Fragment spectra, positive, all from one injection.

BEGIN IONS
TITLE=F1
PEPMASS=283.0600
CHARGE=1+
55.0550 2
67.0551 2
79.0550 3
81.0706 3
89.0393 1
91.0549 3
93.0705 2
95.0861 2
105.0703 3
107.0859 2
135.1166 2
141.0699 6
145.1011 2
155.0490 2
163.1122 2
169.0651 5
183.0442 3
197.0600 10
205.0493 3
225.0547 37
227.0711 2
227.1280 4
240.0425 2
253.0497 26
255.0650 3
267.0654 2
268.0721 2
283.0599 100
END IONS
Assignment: Likely formula C16H10O5 ([M+H]+, ion C16H11O5+). Likely class: Isoflavonoids. CE 27.5.
Ranked candidates for C16H10O5 [M+H]+: 0.21 Pseudobaptigenin, O=c1c(-c2ccc3c(c2)OCO3)coc2cc(O)ccc12 | 0.06 Dehydromaackiain, Oc1ccc2c(c1)OCc1c-2oc2cc3c(cc12)OCO3 | 0.73 other
Peak assignments: 283.0599 = C16H11O5+ precursor | 255.0650 = C15H11O4+ | 253.0497 = C15H9O4+ | 227.0711 = C14H11O3+ | 225.0547 = C14H9O3+ | 197.0600 = C13H9O2+ | 183.0442 = C12H7O2+ | 169.0651 = C12H9O+ | 155.0490 = C11H7O+ | 89.0393 = C7H5+

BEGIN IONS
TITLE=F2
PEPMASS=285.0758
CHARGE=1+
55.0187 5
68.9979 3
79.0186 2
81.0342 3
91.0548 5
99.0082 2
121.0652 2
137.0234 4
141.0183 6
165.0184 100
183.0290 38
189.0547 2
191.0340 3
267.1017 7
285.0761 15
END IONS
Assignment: The ion is C16H13O5+. CE 27.5.
Peak assignments: 285.0761 = C16H13O5+ precursor | 183.0290 = C8H7O5+ | 165.0184 = C8H5O4+ | 141.0183 = C6H5O4+ | 91.0548 = C7H7+ | 55.0187 = C3H3O+

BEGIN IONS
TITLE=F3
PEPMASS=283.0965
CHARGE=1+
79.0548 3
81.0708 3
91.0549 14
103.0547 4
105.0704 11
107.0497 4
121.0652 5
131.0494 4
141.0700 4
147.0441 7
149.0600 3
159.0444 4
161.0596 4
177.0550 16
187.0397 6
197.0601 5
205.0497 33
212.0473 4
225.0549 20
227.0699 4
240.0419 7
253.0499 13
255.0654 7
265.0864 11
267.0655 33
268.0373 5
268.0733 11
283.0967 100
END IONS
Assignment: The ion is C17H15O4+. CE 27.5.
Peak assignments: 283.0967 = C17H15O4+ precursor | 268.0733 = C16H12O4+• | 267.0655 = C16H11O4+ | 265.0864 = C17H13O3+ | 255.0654 = C15H11O4+ | 253.0499 = C15H9O4+ | 240.0419 = C14H8O4+• | 227.0699 = C14H11O3+ | 225.0549 = C14H9O3+ | 212.0473 = C13H8O3+• | 205.0497 = C11H9O4+ | 197.0601 = C13H9O2+ | 187.0397 = C11H7O3+ | 177.0550 = C10H9O3+ | 161.0596 = C10H9O2+ | 159.0444 = C10H7O2+ | 149.0600 = C9H9O2+ | 147.0441 = C9H7O2+ | 141.0700 = C11H9+ | 131.0494 = C9H7O+ | 121.0652 = C8H9O+ | 107.0497 = C7H7O+ | 105.0704 = C8H9+ | 103.0547 = C8H7+ | 91.0549 = C7H7+ | 81.0708 = C6H9+ | 79.0548 = C6H7+

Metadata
Source given for the study: Amorpha fruticosa
Instrument: Q Exactive
Title: Reference metabolome of Amorpha fruticosa, several tissues, redundant spectra removed
